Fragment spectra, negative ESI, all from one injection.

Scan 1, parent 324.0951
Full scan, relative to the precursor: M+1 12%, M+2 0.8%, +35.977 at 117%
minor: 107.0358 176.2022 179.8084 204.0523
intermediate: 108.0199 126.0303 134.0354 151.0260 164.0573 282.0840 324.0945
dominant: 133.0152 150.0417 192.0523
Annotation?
Composition C12H14N5O6-; not identified further. Confidence 1.00. RT 2.2 min. CE 35.
Annotated peaks: 324.0945 precursor | 282.0840 C10H12N5O5- (loss of C2H2O) | 204.0523 C8H6N5O2- | 192.0523 C7H6N5O2- | 164.0573 C6H6N5O- | 151.0260 C5H3N4O2- | 150.0417 C5H4N5O- | 134.0354 C6H4N3O- | 126.0303 C4H4N3O2- | 108.0199 C4H2N3O- | 107.0358 C4H3N4-

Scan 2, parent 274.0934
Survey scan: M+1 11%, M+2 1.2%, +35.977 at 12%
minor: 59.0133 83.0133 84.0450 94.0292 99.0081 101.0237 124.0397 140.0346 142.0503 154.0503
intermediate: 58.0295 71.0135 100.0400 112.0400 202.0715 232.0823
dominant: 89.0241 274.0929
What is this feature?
Composition C11H16NO7-; not identified further. Possibly formed in the source. Confidence 1.00. RT 2.3 min. CE 35.
Annotated peaks: 274.0929 precursor | 232.0823 C9H14NO6- (loss of C2H2O) | 202.0715 C8H12NO5- (loss of C3H4O2) | 112.0400 C5H6NO2- | 100.0400 C4H6NO2- | 89.0241 C3H5O3- | 71.0135 C3H3O2- | 58.0295 C2H4NO-

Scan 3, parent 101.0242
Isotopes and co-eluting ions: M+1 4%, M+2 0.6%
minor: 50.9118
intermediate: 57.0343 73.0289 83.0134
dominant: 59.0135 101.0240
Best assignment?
Composition C4H5O3-; not identified further. Confidence 1.00. RT 2.3 min. CE 35.
Annotated peaks: 101.0240 precursor | 83.0134 C4H3O2- (loss of H2O) | 73.0289 C3H5O2- (loss of CO) | 59.0135 C2H3O2- (loss of C2H2O) | 57.0343 C3H5O- (loss of CO2)

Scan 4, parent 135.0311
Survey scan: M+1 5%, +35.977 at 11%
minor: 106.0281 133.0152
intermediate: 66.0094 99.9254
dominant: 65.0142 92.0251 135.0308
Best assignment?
Composition C5H3N4O-; not identified further. Likely class: Imidazopyrimidines. Confidence 1.00. RT 2.3 min. CE 35.
Annotated peaks: 135.0308 precursor | 92.0251 C4H2N3- (loss of HNCO) | 65.0142 C3HN2- (loss of C2H2N2O)

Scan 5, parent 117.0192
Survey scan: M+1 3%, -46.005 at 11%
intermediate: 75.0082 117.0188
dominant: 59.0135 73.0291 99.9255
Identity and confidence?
Composition C4H5O4-; not identified further. Confidence 1.00. RT 2.3 min. CE 35.
Annotated peaks: 117.0188 precursor | 75.0082 C2H3O3- (loss of C2H2O) | 73.0291 C3H5O2- (loss of CO2) | 59.0135 C2H3O2- (loss of C2H2O2)

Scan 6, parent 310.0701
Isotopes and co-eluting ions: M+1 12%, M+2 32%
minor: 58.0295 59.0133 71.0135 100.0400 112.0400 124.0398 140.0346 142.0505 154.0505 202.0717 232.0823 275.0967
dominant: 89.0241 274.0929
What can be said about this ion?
C11H17ClNO7-; most likely C11H17NO7 as [M+Cl]-. No structure assigned. Confidence 0.90. RT 2.3 min. CE 35.
Annotated peaks: 274.0929 C11H16NO7- (loss of HCl) | 100.0400 C4H6NO2- | 89.0241 C3H5O3- | 71.0135 C3H3O2-
Ranked candidates for C11H17NO7 [M+Cl]-: 48% CC(O)=NC1C2OCC(O2)C(O)C1OC(C)C(=O)O | 3% CC(=O)NC1C2COC(O2)C(O)C1OC(C)C(=O)O | 49% other

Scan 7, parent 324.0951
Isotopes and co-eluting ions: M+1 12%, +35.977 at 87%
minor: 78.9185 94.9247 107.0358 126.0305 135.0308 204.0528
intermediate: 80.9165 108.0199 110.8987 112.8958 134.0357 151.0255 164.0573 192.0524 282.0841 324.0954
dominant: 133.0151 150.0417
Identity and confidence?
Composition C12H14N5O6-; not identified further. Likely class: Purine nucleosides. Confidence 1.00. RT 2.3 min. CE 35.
Annotated peaks: 324.0954 precursor | 282.0841 C10H12N5O5- (loss of C2H2O) | 204.0528 C8H6N5O2- | 192.0524 C7H6N5O2- | 164.0573 C6H6N5O- | 151.0255 C5H3N4O2- | 150.0417 C5H4N5O- | 134.0357 C6H4N3O- | 108.0199 C4H2N3O-

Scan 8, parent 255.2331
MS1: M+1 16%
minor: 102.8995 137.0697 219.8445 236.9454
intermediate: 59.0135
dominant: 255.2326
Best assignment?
Composition C16H31O2-; not identified further. Confidence 0.93. RT 2.4 min. CE 35.
Annotated peaks: 255.2326 precursor | 59.0135 C2H3O2-
Ranked candidates for C16H32O2 [M-H]-: 4% tetradecan-2-yl acetate, CCCCCCCCCCCCC(C)OC(C)=O | 4% Tetradecyl acetate, CCCCCCCCCCCCCCOC(C)=O | 3% tetradecan-6-yl acetate, CCCCCCCCC(CCCCC)OC(C)=O | 3% tetradecan-7-yl acetate, CCCCCCCC(CCCCCC)OC(C)=O | 86% other

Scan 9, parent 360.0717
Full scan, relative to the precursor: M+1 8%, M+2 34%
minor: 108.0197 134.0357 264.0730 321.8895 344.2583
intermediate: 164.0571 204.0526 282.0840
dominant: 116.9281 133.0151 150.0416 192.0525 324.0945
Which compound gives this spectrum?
C12H15ClN5O6-; most likely C12H15N5O6 as [M+Cl]-. No structure assigned. Likely class: Purine nucleosides. Confidence 0.96. RT 2.4 min. CE 35.
Annotated peaks: 324.0945 C12H14N5O6- (loss of HCl) | 282.0840 C10H12N5O5- (loss of C2H3ClO) | 204.0526 C8H6N5O2- | 192.0525 C7H6N5O2- | 164.0571 C6H6N5O- | 150.0416 C5H4N5O- | 108.0197 C4H2N3O-
Ranked candidates for C12H15N5O6 [M+Cl]-: 18% CC(=O)OCC1OC(n2cnc3c(=O)[nH]c(N)nc32)C(O)C1O | 6% CC(=O)Nc1nc2c(ncn2C2OC(CO)C(O)C2O)c(=O)[nH]1 | 76% other

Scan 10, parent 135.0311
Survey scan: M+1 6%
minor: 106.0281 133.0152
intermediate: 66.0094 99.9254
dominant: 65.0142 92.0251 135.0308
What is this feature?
Composition C5H3N4O-; not identified further. Likely class: Imidazopyrimidines. Confidence 1.00. RT 2.4 min. CE 35.
Annotated peaks: 135.0308 precursor | 92.0251 C4H2N3- (loss of HNCO) | 65.0142 C3HN2- (loss of C2H2N2O)

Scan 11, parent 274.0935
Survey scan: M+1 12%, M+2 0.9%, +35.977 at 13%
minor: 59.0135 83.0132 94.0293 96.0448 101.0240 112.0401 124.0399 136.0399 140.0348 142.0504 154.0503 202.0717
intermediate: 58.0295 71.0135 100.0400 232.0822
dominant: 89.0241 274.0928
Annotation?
Composition C11H16NO7-; not identified further. Confidence 1.00. RT 2.4 min. CE 35.
Annotated peaks: 274.0928 precursor | 232.0822 C9H14NO6- (loss of C2H2O) | 202.0717 C8H12NO5- (loss of C3H4O2) | 112.0401 C5H6NO2- | 100.0400 C4H6NO2- | 89.0241 C3H5O3- | 71.0135 C3H3O2- | 58.0295 C2H4NO-

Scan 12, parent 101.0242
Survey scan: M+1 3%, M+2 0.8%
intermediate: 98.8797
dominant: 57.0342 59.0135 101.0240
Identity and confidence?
Composition C4H5O3-; not identified further. Confidence 0.91. RT 2.4 min. CE 35.
Annotated peaks: 101.0240 precursor | 59.0135 C2H3O2- (loss of C2H2O) | 57.0342 C3H5O- (loss of CO2)

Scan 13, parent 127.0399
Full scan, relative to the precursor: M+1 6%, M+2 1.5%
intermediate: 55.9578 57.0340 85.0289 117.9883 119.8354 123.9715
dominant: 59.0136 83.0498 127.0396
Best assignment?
Composition C6H7O3-; not identified further. Confidence 0.99. RT 2.4 min. CE 35.
Annotated peaks: 127.0396 precursor | 85.0289 C4H5O2- (loss of C2H2O) | 83.0498 C5H7O- (loss of CO2) | 59.0136 C2H3O2- (loss of C4H4O) | 57.0340 C3H5O- (loss of C3H2O2)

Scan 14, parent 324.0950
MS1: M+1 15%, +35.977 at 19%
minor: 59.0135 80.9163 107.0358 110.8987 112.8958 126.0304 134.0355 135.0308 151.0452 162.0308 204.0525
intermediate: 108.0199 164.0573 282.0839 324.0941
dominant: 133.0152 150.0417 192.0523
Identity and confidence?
Composition C12H14N5O6-; not identified further. Likely class: Purine nucleosides. Confidence 1.00. RT 2.4 min. CE 35.
Annotated peaks: 324.0941 precursor | 282.0839 C10H12N5O5- (loss of C2H2O) | 204.0525 C8H6N5O2- | 192.0523 C7H6N5O2- | 164.0573 C6H6N5O- | 150.0417 C5H4N5O- | 134.0355 C6H4N3O- | 126.0304 C4H4N3O2- | 108.0199 C4H2N3O- | 107.0358 C4H3N4-

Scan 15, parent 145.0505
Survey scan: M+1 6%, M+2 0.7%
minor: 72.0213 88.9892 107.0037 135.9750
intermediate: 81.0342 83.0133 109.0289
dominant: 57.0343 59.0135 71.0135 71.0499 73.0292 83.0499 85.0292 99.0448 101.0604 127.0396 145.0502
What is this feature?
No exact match. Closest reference: 3-Hydroxyglutaric acid, O=C(O)CC(O)CC(=O)O ([M-H]- 147.0299), shifted by -1.9793 (+CH2 -O). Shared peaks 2, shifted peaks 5. Formula C6H10O4, [M-H]-. The scaffold is a hypothesis. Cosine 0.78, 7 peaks. RT 2.4 min. CE 35.
Annotated peaks: 145.0502 precursor | 127.0396 C6H7O3- (loss of H2O) | 101.0604 C5H9O2- (loss of CO2) | 99.0448 C5H7O2- (loss of CH2O2) | 85.0292 C4H5O2- (loss of C2H4O2) | 83.0499 C5H7O- (loss of CH2O3) | 59.0135 C2H3O2- (loss of C4H6O2) | 57.0343 C3H5O- (loss of C3H4O3)

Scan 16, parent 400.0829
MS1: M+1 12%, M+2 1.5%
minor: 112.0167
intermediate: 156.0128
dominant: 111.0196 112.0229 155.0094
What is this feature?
No confident match or formula. RT 2.5 min. CE 35.

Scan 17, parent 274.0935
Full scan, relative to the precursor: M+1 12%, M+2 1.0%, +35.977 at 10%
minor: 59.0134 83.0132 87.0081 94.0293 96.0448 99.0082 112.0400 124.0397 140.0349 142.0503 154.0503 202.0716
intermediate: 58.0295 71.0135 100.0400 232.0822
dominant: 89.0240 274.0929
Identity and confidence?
Composition C11H16NO7-; not identified further. Possibly formed in the source. Confidence 1.00. RT 2.5 min. CE 35.
Annotated peaks: 274.0929 precursor | 232.0822 C9H14NO6- (loss of C2H2O) | 202.0716 C8H12NO5- (loss of C3H4O2) | 112.0400 C5H6NO2- | 100.0400 C4H6NO2- | 89.0240 C3H5O3- | 71.0135 C3H3O2- | 58.0295 C2H4NO-

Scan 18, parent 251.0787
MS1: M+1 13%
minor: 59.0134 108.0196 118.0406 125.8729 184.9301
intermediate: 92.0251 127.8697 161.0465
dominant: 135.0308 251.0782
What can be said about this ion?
Neutral formula C10H12N4O4 ([M-H]-); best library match Deoxyinosine, SMILES O=c1[nH]cnc2c1ncn2C1CC(O)C(CO)O1. Class: Nucleosides, nucleotides, and analogues / Purine nucleosides. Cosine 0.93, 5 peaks. RT 2.5 min. CE 35.
Annotated peaks: 251.0782 precursor | 161.0465 C7H5N4O- (loss of C3H6O3) | 135.0308 C5H3N4O- | 118.0406 C6H4N3- | 108.0196 C4H2N3O- | 92.0251 C4H2N3-

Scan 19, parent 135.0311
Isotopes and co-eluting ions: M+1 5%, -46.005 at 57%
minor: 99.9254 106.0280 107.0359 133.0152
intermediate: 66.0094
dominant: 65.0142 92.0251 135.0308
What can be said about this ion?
Composition C5H3N4O-; not identified further. Likely class: Imidazopyrimidines. Confidence 1.00. RT 2.5 min. CE 35.
Annotated peaks: 135.0308 precursor | 92.0251 C4H2N3- (loss of HNCO) | 65.0142 C3HN2- (loss of C2H2N2O)

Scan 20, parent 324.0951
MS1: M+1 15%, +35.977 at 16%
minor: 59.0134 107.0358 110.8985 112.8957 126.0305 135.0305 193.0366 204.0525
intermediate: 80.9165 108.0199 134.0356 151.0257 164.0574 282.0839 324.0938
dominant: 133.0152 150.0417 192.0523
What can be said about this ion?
C12H14N5O6-; most likely C12H15N5O6 as [M-H]-. No structure assigned. Likely class: Purine nucleosides. Confidence 0.99. RT 2.5 min. CE 35.
Annotated peaks: 324.0938 precursor | 282.0839 C10H12N5O5- (loss of C2H2O) | 204.0525 C8H6N5O2- | 192.0523 C7H6N5O2- | 164.0574 C6H6N5O- | 151.0257 C5H3N4O2- | 150.0417 C5H4N5O- | 134.0356 C6H4N3O- | 108.0199 C4H2N3O-
Ranked candidates for C12H15N5O6 [M-H]-: 24% CC(=O)NC1=NC(=O)C2N=CN(C3OC(CO)C(O)C3O)C2=N1 | 4% CC(=O)OCC1OC(n2cnc3c(=O)[nH]c(N)nc32)C(O)C1O | 72% other

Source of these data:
Sample origin: Vibrio cholerae
MS platform: Thermo Fusion Orbitrap
Sample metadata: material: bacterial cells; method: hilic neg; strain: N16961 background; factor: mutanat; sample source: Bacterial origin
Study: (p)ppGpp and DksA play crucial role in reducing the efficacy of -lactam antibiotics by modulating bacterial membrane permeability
